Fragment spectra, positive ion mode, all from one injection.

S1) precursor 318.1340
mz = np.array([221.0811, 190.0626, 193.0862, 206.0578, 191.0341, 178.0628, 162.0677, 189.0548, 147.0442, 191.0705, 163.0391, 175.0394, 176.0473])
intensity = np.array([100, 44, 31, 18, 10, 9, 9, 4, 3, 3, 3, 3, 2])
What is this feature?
[M+H]+ of Piperlongumine (C17H19NO5); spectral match. COc1cc(C=CC(=O)N2CCC=CC2=O)cc(OC)c1OC. Compound class: Phenylpropanoids and polyketides / Cinnamic acids and derivatives.
Peak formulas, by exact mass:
221.0811: C12H13O4+ (C5H7NO lost)
206.0578: C11H10O4+•
193.0862: C11H13O3+ (C6H7NO2 lost)
191.0705: C11H11O3+ (C6H9NO2 lost)
191.0341: C10H7O4+ (C7H13NO lost)
190.0626: C11H10O3+•
189.0548: C11H9O3+ (C6H11NO2 lost)
175.0394: C10H7O3+ (C7H13NO2 lost)
163.0391: C9H7O3+ caffeoyl acylium
147.0442: C9H7O2+ coumaroyl acylium

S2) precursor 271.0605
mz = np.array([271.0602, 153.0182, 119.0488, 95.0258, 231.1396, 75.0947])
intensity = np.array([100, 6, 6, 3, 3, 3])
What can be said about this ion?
The ion is C15H11O5+. Likely class: Flavonoids.
Peak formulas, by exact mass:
271.0602: precursor
153.0182: C7H5O4+ (C8H6O lost)
119.0488: C8H7O+ (C7H4O4 lost)

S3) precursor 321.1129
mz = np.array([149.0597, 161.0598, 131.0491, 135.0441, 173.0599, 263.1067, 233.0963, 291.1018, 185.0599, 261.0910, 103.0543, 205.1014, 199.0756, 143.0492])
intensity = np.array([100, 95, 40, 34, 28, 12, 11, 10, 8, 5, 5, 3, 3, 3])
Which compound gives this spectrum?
The ion is C20H17O4+.
Peak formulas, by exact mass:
291.1018: C19H15O3+ (CH2O lost)
263.1067: C18H15O2+ (C2H2O2 lost)
261.0910: C18H13O2+ (C2H4O2 lost)
233.0963: C17H13O+ (C3H4O3 lost)
185.0599: C12H9O2+ (C8H8O2 lost)
173.0599: C11H9O2+ (C9H8O2 lost)
161.0598: C10H9O2+ (C10H8O2 lost)
149.0597: C9H9O2+ (C11H8O2 lost)
135.0441: C8H7O2+ (C12H10O2 lost)
131.0491: C9H7O+ (C11H10O3 lost)
103.0543: C8H7+

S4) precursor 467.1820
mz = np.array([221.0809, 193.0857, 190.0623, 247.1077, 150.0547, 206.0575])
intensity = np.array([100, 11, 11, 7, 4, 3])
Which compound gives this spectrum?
The ion is C25H27N2O7+.
Peak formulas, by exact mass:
247.1077: C13H15N2O3+
221.0809: C12H13O4+
193.0857: C11H13O3+
190.0623: C11H10O3+•

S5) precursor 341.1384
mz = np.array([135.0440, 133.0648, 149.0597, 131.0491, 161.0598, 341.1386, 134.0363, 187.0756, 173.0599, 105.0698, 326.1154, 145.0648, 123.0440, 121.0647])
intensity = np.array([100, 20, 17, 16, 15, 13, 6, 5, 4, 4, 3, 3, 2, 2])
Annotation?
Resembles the [M+H-H2O]+ spectrum of Knemolic acid B (O=C(O)c1c(O)cccc1CCCCCCc1ccc2c(c1)OCO2, m/z 325.1434); the precursor differs by +O. Ion formula C20H21O5+. Suggests an extra oxygen (hydroxylated or oxidized form). The formula is firmer than the structure.
Peak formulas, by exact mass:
341.1386: precursor
187.0756: C12H11O2+ (C8H10O3 lost)
173.0599: C11H9O2+ (C9H12O3 lost)
161.0598: C10H9O2+ (C10H12O3 lost)
149.0597: C9H9O2+ (C11H12O3 lost)
145.0648: C10H9O+ (C10H12O4 lost)
135.0440: C8H7O2+
133.0648: C9H9O+
131.0491: C9H7O+
123.0440: C7H7O2+
121.0647: C8H9O+
105.0698: C8H9+

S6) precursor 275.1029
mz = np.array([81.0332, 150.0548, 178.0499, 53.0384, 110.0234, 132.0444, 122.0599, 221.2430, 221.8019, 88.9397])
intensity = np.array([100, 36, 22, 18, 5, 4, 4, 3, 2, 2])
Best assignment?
C14H15N2O4+; most likely C14H14N2O4 as [M+H]+. No structure assigned.
Peak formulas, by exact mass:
178.0499: C9H8NO3+ (C5H7NO lost)
150.0548: C8H8NO2+ (C6H7NO2 lost)
132.0444: C8H6NO+ (C6H9NO3 lost)
110.0234: C5H4NO2+ (C9H11NO2 lost)
81.0332: C5H5O+ (C9H10N2O3 lost)
53.0384: C4H5+

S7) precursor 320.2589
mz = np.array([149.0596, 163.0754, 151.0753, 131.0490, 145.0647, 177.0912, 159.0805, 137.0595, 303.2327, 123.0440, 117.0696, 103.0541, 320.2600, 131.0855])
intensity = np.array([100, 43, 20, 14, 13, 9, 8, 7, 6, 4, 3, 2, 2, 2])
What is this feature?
The ion is C20H34NO2+.
Peak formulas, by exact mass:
320.2600: precursor
177.0912: C11H13O2+ (C9H21N lost)
163.0754: C10H11O2+ (C10H23N lost)
159.0805: C11H11O+ (C9H23NO lost)
151.0753: C9H11O2+ (C11H23N lost)
149.0596: C9H9O2+ (C11H25N lost)
145.0647: C10H9O+ (C10H25NO lost)
137.0595: C8H9O2+ (C12H25N lost)
131.0490: C9H7O+ (C11H27NO lost)
123.0440: C7H7O2+ (C13H27N lost)

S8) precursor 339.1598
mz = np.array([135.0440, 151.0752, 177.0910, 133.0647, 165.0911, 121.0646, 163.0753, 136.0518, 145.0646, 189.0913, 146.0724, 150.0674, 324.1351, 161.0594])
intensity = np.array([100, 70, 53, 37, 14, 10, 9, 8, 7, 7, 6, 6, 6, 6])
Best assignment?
The ion is C21H23O4+.
Peak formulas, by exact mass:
189.0913: C12H13O2+ (C9H10O2 lost)
177.0910: C11H13O2+ (C10H10O2 lost)
165.0911: C10H13O2+ (C11H10O2 lost)
163.0753: C10H11O2+ (C11H12O2 lost)
161.0594: C10H9O2+ (C11H14O2 lost)
151.0752: C9H11O2+ (C12H12O2 lost)
145.0646: C10H9O+ (C11H14O3 lost)
135.0440: C8H7O2+
133.0647: C9H9O+
121.0646: C8H9O+

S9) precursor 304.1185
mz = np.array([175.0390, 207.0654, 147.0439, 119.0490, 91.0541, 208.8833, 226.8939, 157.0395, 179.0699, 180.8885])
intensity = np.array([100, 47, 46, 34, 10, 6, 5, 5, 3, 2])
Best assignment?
The ion is C16H18NO5+. Likely class: Cinnamic acids and derivatives.
Peak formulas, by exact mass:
207.0654: C11H11O4+ (C5H7NO lost)
175.0390: C10H7O3+ (C6H11NO2 lost)
147.0439: C9H7O2+ (C7H11NO3 lost)
119.0490: C8H7O+ (C8H11NO4 lost)
91.0541: C7H7+

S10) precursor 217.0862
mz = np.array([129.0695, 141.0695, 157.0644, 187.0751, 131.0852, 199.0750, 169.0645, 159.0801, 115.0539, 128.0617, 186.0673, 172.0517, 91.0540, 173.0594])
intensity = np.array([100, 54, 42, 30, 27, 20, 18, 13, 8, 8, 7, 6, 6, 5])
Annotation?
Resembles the [M+H-H2O]+ spectrum of 1-[3-hydroxy-2-(2-hydroxypropan-2-yl)-2,3-dihydro-1-benzofuran-5-yl]ethanone (CC(=O)c1ccc2c(c1)C(O)C(C(C)(C)O)O2, m/z 219.1016); the precursor differs by -H2. That gives C13H13O3+. The link is tentative.
Peak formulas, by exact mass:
199.0750: C13H11O2+ (H2O lost)
187.0751: C12H11O2+ (CH2O lost)
173.0594: C11H9O2+ (C2H4O lost)
169.0645: C12H9O+ (CH4O2 lost)
159.0801: C11H11O+ (C2H2O2 lost)
157.0644: C11H9O+ (C2H4O2 lost)
141.0695: C11H9+ (C2H4O3 lost)
131.0852: C10H11+ (C3H2O3 lost)
129.0695: C10H9+ (C3H4O3 lost)
115.0539: C9H7+ (C4H6O3 lost)
91.0540: C7H7+ (C6H6O3 lost)

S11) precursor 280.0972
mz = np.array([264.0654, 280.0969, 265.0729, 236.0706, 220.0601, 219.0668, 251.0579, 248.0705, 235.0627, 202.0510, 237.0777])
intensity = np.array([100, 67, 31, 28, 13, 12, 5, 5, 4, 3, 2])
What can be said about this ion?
C17H14NO3+; most likely C17H13NO3 as [M+H]+. No structure assigned.
Peak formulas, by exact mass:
280.0969: precursor
265.0729: C16H11NO3+•
264.0654: C16H10NO3+ (CH4 lost)
248.0705: C16H10NO2+ (CH4O lost)
236.0706: C15H10NO2+ (C2H4O lost)
219.0668: C15H9NO+•
Structure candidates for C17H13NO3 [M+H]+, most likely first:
Aristolactam BII, COc1cc2c3c(cc4ccccc4c3c1OC)N=C2O (0.22)
COc1cc2ccnc3c2c(c1OC)-c1cc(O)ccc1-3 (0.07)
COc1cc2ccnc3c2c(c1OC)-c1c(O)cccc1-3 (0.04)
not listed (0.67)

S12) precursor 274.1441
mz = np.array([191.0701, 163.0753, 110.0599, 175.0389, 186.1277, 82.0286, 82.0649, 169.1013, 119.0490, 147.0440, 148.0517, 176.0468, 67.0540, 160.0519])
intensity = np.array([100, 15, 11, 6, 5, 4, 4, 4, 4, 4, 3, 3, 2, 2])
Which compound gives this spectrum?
C16H20NO3+; most likely C16H19NO3 as [M+H]+. No structure assigned. Likely class: Cinnamic acids and derivatives.
Peak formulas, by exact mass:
191.0701: C11H11O3+ (C5H9N lost)
186.1277: C13H16N+ (C3H4O3 lost)
175.0389: C10H7O3+ (C6H13N lost)
163.0753: C10H11O2+ (C6H9NO lost)
110.0599: C6H8NO+ (C10H12O2 lost)
82.0286: C4H4NO+ (C12H16O2 lost)
Structure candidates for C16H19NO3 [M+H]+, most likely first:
COc1ccc(C=CC(=O)N2CC=CCC2)cc1OC (in silico) (0.19)
not listed (0.81)

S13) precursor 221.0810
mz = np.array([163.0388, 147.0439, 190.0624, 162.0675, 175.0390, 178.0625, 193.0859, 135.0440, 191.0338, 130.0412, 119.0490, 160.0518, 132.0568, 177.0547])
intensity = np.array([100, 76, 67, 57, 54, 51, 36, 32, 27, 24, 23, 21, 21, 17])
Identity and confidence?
The ion is C12H13O4+. Likely class: Cinnamic acids and derivatives. Possibly formed in the source.
Peak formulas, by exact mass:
193.0859: C11H13O3+ (CO lost)
191.0338: C10H7O4+ (C2H6 lost)
190.0624: C11H10O3+•
178.0625: C10H10O3+•
177.0547: C10H9O3+ (C2H4O lost)
175.0390: C10H7O3+ (C2H6O lost)
163.0388: C9H7O3+ (C3H6O lost)
162.0675: C10H10O2+•
160.0518: C10H8O2+•
147.0439: C9H7O2+ (C3H6O2 lost)
135.0440: C8H7O2+ (C4H6O2 lost)
132.0568: C9H8O+•
130.0412: C9H6O+•
119.0490: C8H7O+ (C4H6O3 lost)

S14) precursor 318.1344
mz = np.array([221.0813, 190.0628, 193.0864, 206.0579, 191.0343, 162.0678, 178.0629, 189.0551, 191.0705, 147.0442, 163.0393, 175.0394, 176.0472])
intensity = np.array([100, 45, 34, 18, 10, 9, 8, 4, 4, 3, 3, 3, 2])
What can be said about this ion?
The ion is C17H20NO5+. Likely class: Cinnamic acids and derivatives.
Peak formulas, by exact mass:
221.0813: C12H13O4+ (C5H7NO lost)
193.0864: C11H13O3+ (C6H7NO2 lost)
191.0343: C10H7O4+ (C7H13NO lost)
190.0628: C11H10O3+•
189.0551: C11H9O3+ (C6H11NO2 lost)

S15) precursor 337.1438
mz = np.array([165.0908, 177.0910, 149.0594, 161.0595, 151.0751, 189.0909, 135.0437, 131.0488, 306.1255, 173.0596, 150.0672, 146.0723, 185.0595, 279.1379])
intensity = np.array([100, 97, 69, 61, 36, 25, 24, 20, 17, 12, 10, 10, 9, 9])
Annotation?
The ion is C21H21O4+.
Peak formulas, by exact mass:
279.1379: C19H19O2+ (C2H2O2 lost)
189.0909: C12H13O2+ (C9H8O2 lost)
185.0595: C12H9O2+ (C9H12O2 lost)
177.0910: C11H13O2+ (C10H8O2 lost)
173.0596: C11H9O2+ (C10H12O2 lost)
165.0908: C10H13O2+ (C11H8O2 lost)
161.0595: C10H9O2+ (C11H12O2 lost)
151.0751: C9H11O2+ (C12H10O2 lost)
150.0672: C9H10O2+•
149.0594: C9H9O2+ (C12H12O2 lost)
135.0437: C8H7O2+
131.0488: C9H7O+

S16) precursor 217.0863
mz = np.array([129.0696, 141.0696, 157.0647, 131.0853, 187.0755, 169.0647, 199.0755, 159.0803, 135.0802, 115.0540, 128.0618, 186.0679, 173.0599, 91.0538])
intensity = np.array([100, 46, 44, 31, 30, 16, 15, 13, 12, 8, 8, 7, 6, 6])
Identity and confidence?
The ion is C13H13O3+.
Peak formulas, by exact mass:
199.0755: C13H11O2+ (H2O lost)
187.0755: C12H11O2+ (CH2O lost)
173.0599: C11H9O2+ (C2H4O lost)
169.0647: C12H9O+ (CH4O2 lost)
159.0803: C11H11O+ (C2H2O2 lost)
157.0647: C11H9O+ (C2H4O2 lost)
141.0696: C11H9+ (C2H4O3 lost)
135.0802: C9H11O+ (C4H2O2 lost)
131.0853: C10H11+ (C3H2O3 lost)
129.0696: C10H9+ (C3H4O3 lost)
115.0540: C9H7+ (C4H6O3 lost)
91.0538: C7H7+ (C6H6O3 lost)
Structure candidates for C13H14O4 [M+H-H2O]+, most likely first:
OCC1C(CO)C2c3cc4c(cc3C12)OCO4 (0.12)
C=C1COCC1C(O)c1ccc2c(c1)OCO2 (0.07)
C=C1COC(c2ccc3c(c2)OCO3)C1CO (0.06)
OC1c2cc3c(cc2CC2COCC21)OCO3 (in silico) (0.04)
not listed (0.71)

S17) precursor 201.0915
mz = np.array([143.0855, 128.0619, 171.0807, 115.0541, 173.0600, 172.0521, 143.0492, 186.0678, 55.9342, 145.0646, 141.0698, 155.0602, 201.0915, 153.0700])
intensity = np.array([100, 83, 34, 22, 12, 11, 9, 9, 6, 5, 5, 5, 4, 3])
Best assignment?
The ion is C13H13O2+.
Peak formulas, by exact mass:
201.0915: precursor
173.0600: C11H9O2+ (C2H4 lost)
172.0521: C11H8O2+•
171.0807: C12H11O+ (CH2O lost)
145.0646: C10H9O+ (C3H4O lost)
143.0855: C11H11+ (C2H2O2 lost)
143.0492: C10H7O+ (C3H6O lost)
141.0698: C11H9+ (C2H4O2 lost)
128.0619: C10H8+•
115.0541: C9H7+ (C4H6O2 lost)

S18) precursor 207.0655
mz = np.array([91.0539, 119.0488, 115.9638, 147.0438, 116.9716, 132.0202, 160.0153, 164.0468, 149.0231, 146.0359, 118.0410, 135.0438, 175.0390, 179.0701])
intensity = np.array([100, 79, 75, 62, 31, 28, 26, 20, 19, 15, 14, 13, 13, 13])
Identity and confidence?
The ion is C11H11O4+. Possibly formed in the source.
Peak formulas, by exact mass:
179.0701: C10H11O3+ (CO lost)
175.0390: C10H7O3+ (CH4O lost)
164.0468: C9H8O3+•
149.0231: C8H5O3+ (C3H6O lost)
147.0438: C9H7O2+ (C2H4O2 lost)
146.0359: C9H6O2+•
135.0438: C8H7O2+ (C3H4O2 lost)
119.0488: C8H7O+ (C3H4O3 lost)
118.0410: C8H6O+•
91.0539: C7H7+ (C4H4O4 lost)

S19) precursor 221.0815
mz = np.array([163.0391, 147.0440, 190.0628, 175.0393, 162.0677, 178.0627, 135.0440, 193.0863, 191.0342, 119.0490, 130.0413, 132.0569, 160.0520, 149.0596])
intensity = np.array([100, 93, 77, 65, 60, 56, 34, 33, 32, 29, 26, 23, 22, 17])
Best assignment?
The ion is C12H13O4+.
Peak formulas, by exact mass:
193.0863: C11H13O3+ (CO lost)
191.0342: C10H7O4+ (C2H6 lost)
190.0628: C11H10O3+•
178.0627: C10H10O3+•
175.0393: C10H7O3+ (C2H6O lost)
163.0391: C9H7O3+ (C3H6O lost)
162.0677: C10H10O2+•
160.0520: C10H8O2+•
149.0596: C9H9O2+ (C3H4O2 lost)
147.0440: C9H7O2+ (C3H6O2 lost)
135.0440: C8H7O2+ (C4H6O2 lost)
132.0569: C9H8O+•
130.0413: C9H6O+•
119.0490: C8H7O+ (C4H6O3 lost)

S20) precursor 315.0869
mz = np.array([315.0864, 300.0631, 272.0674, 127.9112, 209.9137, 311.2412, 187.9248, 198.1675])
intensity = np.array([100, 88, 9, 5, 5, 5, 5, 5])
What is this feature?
C17H15O6+; most likely C17H14O6 as [M+H]+. No structure assigned. Likely class: Flavonoids.
Peak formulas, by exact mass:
315.0864: precursor
300.0631: C16H12O6+•
Structure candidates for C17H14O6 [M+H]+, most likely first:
Ermanin, COc1ccc(-c2oc3cc(O)cc(O)c3c(=O)c2OC)cc1 (0.30)
Velutin, COc1cc(O)c2c(=O)cc(-c3ccc(O)c(OC)c3)oc2c1 (0.06)
Irisolidone, COc1ccc(-c2coc3cc(O)c(OC)c(O)c3c2=O)cc1 (0.05)
Pectolinarigenin, COc1ccc(-c2cc(=O)c3c(O)c(OC)c(O)cc3o2)cc1 (0.05)
Jaranol, COc1cc(O)c2c(=O)c(OC)c(-c3ccc(O)cc3)oc2c1 (0.05)
not listed (0.49)

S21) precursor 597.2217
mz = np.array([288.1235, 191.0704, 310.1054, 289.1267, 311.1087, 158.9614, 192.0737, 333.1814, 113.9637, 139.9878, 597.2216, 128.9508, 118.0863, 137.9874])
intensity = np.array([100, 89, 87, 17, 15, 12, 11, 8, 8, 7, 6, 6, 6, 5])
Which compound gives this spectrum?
C32H34N2NaO8+; most likely C16H17NO4 as [2M+Na]+. No structure assigned. Another ion of the same compound would help confirm this.
Peak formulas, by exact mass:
597.2216: precursor
333.1814: C21H26NaO2+
288.1235: C17H17N2NaO+•
191.0704: C11H11O3+
118.0863: C5H12NO2+

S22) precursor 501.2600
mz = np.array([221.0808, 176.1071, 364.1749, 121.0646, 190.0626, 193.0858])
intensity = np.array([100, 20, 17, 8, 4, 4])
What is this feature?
C27H37N2O7+; most likely C27H36N2O7 as [M+H]+. No structure assigned.
Peak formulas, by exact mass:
364.1749: C19H26NO6+ (C8H11NO lost)
221.0808: C12H13O4+
176.1071: C11H14NO+
121.0646: C8H9O+

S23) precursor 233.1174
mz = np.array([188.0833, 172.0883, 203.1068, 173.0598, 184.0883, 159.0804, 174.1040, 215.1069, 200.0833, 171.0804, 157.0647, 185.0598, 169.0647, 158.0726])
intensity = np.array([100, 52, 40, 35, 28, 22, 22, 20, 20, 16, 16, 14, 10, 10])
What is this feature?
The ion is C14H17O3+.
Peak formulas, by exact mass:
215.1069: C14H15O2+ (H2O lost)
203.1068: C13H15O2+ (CH2O lost)
200.0833: C13H12O2+•
188.0833: C12H12O2+•
185.0598: C12H9O2+ (C2H8O lost)
184.0883: C13H12O+•
174.1040: C12H14O+•
173.0598: C11H9O2+ (C3H8O lost)
172.0883: C12H12O+•
171.0804: C12H11O+ (C2H6O2 lost)
169.0647: C12H9O+ (C2H8O2 lost)
159.0804: C11H11O+ (C3H6O2 lost)
157.0647: C11H9O+ (C3H8O2 lost)

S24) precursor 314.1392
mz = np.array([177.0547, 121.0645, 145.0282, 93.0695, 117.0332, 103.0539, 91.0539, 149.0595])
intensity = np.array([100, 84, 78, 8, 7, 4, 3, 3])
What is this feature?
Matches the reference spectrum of feruloyltyramine. Formula C18H19NO4, ion [M+H]+, structure c1(OC)cc(C=CC(=O)NCCc2ccc(O)cc2)ccc1O. Class: Phenols.
Peak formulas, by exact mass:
177.0547: C10H9O3+ feruloyl acylium
149.0595: C9H9O2+ (C9H11NO2 lost)
145.0282: C9H5O2+ (C9H15NO2 lost)
121.0645: C8H9O+ (C10H11NO3 lost)
117.0332: C8H5O+ (C10H15NO3 lost)
103.0539: C8H7+
93.0695: C7H9+
91.0539: C7H7+ benzyl/tropylium

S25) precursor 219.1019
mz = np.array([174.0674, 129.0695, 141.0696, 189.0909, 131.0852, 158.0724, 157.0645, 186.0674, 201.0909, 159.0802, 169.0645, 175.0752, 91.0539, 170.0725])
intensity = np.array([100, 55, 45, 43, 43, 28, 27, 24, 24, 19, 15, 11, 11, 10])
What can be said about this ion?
The ion is C13H15O3+.
Peak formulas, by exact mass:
201.0909: C13H13O2+ (H2O lost)
189.0909: C12H13O2+ (CH2O lost)
186.0674: C12H10O2+•
175.0752: C11H11O2+ (C2H4O lost)
174.0674: C11H10O2+•
170.0725: C12H10O+•
169.0645: C12H9O+ (CH6O2 lost)
159.0802: C11H11O+ (C2H4O2 lost)
158.0724: C11H10O+•
157.0645: C11H9O+ (C2H6O2 lost)
141.0696: C11H9+ (C2H6O3 lost)
131.0852: C10H11+ (C3H4O3 lost)
129.0695: C10H9+ (C3H6O3 lost)
91.0539: C7H7+ (C6H8O3 lost)

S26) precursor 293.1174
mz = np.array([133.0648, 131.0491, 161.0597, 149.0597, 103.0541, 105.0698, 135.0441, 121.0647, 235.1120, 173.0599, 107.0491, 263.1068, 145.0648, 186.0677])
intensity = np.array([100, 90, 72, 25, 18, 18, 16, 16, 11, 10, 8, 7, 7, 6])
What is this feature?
The ion is C19H17O3+.
Peak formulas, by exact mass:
263.1068: C18H15O2+ (CH2O lost)
235.1120: C17H15O+ (C2H2O2 lost)
173.0599: C11H9O2+ (C8H8O lost)
161.0597: C10H9O2+ (C9H8O lost)
149.0597: C9H9O2+ (C10H8O lost)
145.0648: C10H9O+ (C9H8O2 lost)
135.0441: C8H7O2+ (C11H10O lost)
133.0648: C9H9O+ (C10H8O2 lost)
131.0491: C9H7O+ (C10H10O2 lost)
121.0647: C8H9O+ (C11H8O2 lost)
107.0491: C7H7O+ (C12H10O2 lost)
105.0698: C8H9+ (C11H8O3 lost)
103.0541: C8H7+ (C11H10O3 lost)

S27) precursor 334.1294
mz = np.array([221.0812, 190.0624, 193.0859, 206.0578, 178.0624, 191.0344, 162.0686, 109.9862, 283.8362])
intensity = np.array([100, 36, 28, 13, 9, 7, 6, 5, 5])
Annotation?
The ion is C17H20NO6+. Likely class: Cinnamic acids and derivatives.
Peak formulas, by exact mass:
221.0812: C12H13O4+ (C5H7NO2 lost)
206.0578: C11H10O4+•
193.0859: C11H13O3+ (C6H7NO3 lost)
191.0344: C10H7O4+ (C7H13NO2 lost)
190.0624: C11H10O3+•
109.9862: C4NO3+

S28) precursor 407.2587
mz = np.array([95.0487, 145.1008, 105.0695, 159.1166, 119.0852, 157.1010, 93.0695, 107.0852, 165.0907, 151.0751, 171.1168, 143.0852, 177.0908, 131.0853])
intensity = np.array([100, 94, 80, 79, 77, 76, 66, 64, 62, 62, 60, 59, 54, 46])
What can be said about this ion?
Ion formula probably C27H35O3+.
Peak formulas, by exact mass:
177.0908: C11H13O2+
171.1168: C13H15+
165.0907: C10H13O2+
159.1166: C12H15+
157.1010: C12H13+
151.0751: C9H11O2+
145.1008: C11H13+
143.0852: C11H11+
131.0853: C10H11+
119.0852: C9H11+
107.0852: C8H11+
105.0695: C8H9+
95.0487: C6H7O+
93.0695: C7H9+

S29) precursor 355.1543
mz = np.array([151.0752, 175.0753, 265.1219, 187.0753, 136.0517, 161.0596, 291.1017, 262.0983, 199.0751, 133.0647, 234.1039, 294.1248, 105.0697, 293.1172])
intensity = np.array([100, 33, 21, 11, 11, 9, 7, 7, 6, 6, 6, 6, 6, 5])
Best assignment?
The ion is C21H23O5+.
Peak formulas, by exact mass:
293.1172: C19H17O3+ (C2H6O2 lost)
291.1017: C19H15O3+ (C2H8O2 lost)
265.1219: C18H17O2+ (C3H6O3 lost)
199.0751: C13H11O2+ (C8H12O3 lost)
187.0753: C12H11O2+ (C9H12O3 lost)
175.0753: C11H11O2+ (C10H12O3 lost)
161.0596: C10H9O2+ (C11H14O3 lost)
151.0752: C9H11O2+
136.0517: C8H8O2+•
133.0647: C9H9O+
105.0697: C8H9+

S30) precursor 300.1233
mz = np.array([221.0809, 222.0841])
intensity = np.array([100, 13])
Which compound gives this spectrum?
The ion is C17H18NO4+. Likely class: Cinnamic acids and derivatives.
Peak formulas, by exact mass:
221.0809: C12H13O4+ (C5H5N lost)
